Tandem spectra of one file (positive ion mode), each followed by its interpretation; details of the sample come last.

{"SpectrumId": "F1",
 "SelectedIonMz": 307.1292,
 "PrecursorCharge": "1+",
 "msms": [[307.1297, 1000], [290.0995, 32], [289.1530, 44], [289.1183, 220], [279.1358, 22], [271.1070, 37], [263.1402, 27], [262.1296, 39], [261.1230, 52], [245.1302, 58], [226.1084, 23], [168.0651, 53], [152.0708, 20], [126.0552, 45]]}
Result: Ion formula C15H19N2O5+; adduct and structure open. Estimated probability 1.00. Retention 1.8 min.
Annotated peaks: 126.0552 C6H8NO2+ (loss of C9H11NO3); 152.0708 C8H10NO2+ (loss of C7H9NO3); 168.0651 C8H10NO3+ (loss of C7H9NO2); 226.1084 C11H16NO4+ (loss of C4H3NO); 261.1230 C14H17N2O3+ (loss of CH2O2); 263.1402 C14H19N2O3+ (loss of CO2); 271.1070 C15H15N2O3+ (loss of 2 H2O); 289.1183 C15H17N2O4+ (loss of H2O); 307.1297 precursor

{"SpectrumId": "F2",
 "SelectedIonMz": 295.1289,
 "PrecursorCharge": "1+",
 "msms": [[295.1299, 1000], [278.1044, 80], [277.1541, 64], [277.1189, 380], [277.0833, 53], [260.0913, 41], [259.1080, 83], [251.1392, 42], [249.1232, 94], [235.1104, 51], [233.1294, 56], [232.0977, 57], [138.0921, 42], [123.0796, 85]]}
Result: Ion formula C14H19N2O5+; adduct and structure open. Estimated probability 0.99. Retention 1.8 min.
Annotated peaks: 123.0796 C8H11O+ (loss of C6H8N2O4); 138.0921 C8H12NO+ (loss of C6H7NO4); 232.0977 C13H14NO3+ (loss of CH5NO2); 233.1294 C13H17N2O2+ (loss of CH2O3); 249.1232 C13H17N2O3+ (loss of CH2O2); 251.1392 C13H19N2O3+ (loss of CO2); 259.1080 C14H15N2O3+ (loss of 2 H2O); 260.0913 C14H14NO4+ (loss of H2O + NH3); 277.1189 C14H17N2O4+ (loss of H2O); 295.1299 precursor

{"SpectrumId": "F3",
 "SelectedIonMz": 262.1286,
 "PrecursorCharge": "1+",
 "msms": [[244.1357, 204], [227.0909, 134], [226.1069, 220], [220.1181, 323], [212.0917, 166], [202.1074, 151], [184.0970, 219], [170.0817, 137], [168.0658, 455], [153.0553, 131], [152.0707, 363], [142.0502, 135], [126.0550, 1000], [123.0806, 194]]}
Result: Ion formula C11H20NO6+; adduct and structure open. Estimated probability 1.00. Retention 1.8 min.
Annotated peaks: 123.0806 C8H11O+ (loss of C3H9NO5); 126.0550 C6H8NO2+ (loss of C5H12O4); 142.0502 C6H8NO3+ (loss of C5H12O3); 152.0707 C8H10NO2+ (loss of C3H10O4); 153.0553 C8H9O3+ (loss of C3H11NO3); 168.0658 C8H10NO3+ (loss of C3H10O3); 170.0817 C8H12NO3+ (loss of C3H8O3); 184.0970 C9H14NO3+ (loss of C2H6O3); 202.1074 C9H16NO4+ (loss of C2H4O2); 212.0917 C10H14NO4+ (loss of CH6O2); 220.1181 C9H18NO5+ (loss of C2H2O); 226.1069 C11H16NO4+ (loss of 2 H2O); 227.0909 C11H15O5+ (loss of H2O + NH3)

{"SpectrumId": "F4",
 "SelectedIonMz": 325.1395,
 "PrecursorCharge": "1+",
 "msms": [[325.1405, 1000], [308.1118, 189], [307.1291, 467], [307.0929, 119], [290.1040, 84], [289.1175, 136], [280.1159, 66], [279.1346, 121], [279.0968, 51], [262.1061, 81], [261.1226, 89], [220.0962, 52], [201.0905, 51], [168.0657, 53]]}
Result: Ion formula C15H21N2O6+; adduct and structure open. Estimated probability 0.99. Retention 1.8 min.
Annotated peaks: 168.0657 C8H10NO3+ (loss of C7H11NO3); 201.0905 C13H13O2+ (loss of C2H8N2O4); 220.0962 C12H14NO3+ (loss of C3H7NO3); 279.0968 C13H15N2O5+ (loss of C2H6O); 279.1346 C14H19N2O4+ (loss of CH2O2); 307.1291 C15H19N2O5+ (loss of H2O); 325.1405 precursor

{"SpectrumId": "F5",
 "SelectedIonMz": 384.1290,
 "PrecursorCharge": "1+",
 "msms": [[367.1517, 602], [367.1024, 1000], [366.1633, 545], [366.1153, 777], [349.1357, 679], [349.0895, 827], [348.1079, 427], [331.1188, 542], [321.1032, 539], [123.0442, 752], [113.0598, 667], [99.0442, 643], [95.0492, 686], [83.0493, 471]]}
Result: Ion formula C17H22NO9+; adduct and structure open. This ion alone may not settle the call. Estimated probability 0.92. Retention 1.8 min.
Annotated peaks: 83.0493 C5H7O+; 95.0492 C6H7O+; 99.0442 C5H7O2+; 113.0598 C6H9O2+; 123.0442 C7H7O2+; 348.1079 C17H18NO7+ (loss of 2 H2O); 367.1024 C17H19O9+ (loss of NH3)

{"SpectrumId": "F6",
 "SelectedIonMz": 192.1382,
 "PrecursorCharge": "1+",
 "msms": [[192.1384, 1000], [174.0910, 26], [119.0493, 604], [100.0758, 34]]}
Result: Ion formula C12H18NO+; adduct and structure open. Likely class: Benzene and substituted derivatives. Estimated probability 1.00. Retention 1.9 min.
Annotated peaks: 100.0758 C5H10NO+ (loss of C7H8); 119.0493 C8H7O+ (loss of C4H11N); 192.1384 precursor

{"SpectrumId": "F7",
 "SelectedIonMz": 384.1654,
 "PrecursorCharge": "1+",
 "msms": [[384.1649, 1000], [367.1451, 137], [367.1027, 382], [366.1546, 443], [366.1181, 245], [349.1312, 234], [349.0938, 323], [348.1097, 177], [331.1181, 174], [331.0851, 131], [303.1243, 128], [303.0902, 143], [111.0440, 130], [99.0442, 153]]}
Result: Ion formula C18H26NO8+; adduct and structure open. Estimated probability 0.94. Retention 1.9 min.
Annotated peaks: 99.0442 C5H7O2+; 111.0440 C6H7O2+; 331.1181 C18H19O6+ (loss of 2 H2O + NH3); 366.1546 C18H24NO7+ (loss of H2O); 384.1649 precursor

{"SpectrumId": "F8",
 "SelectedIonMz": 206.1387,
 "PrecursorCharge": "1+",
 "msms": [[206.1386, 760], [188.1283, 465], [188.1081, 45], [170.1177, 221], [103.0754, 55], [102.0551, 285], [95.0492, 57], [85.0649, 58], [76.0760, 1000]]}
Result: Putatively Dexpanthenol (C9H19NO4, [M+H]+): CC(C)(CO)C(O)C(=O)NCCCO. Retention 1.9 min.
Annotated peaks: 76.0760 C3H10NO+ (loss of C6H10O3); 85.0649 C5H9O+ (loss of C4H11NO3); 95.0492 C6H7O+ (loss of C3H13NO3); 102.0551 C4H8NO2+ (loss of C5H12O2); 103.0754 C5H11O2+ (loss of C4H9NO2); 170.1177 C9H16NO2+ (loss of 2 H2O); 188.1283 C9H18NO3+ (loss of H2O); 206.1386 precursor

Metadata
Source given for the study: environmental samples
Instrument: Q Exactive
Study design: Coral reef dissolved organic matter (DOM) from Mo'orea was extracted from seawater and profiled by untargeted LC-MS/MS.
Material: seawater DOM (PPL extract)
Method: Q Exactive LC-MS/MS, PPL extract
Setting: coral reef, Mo'orea
Data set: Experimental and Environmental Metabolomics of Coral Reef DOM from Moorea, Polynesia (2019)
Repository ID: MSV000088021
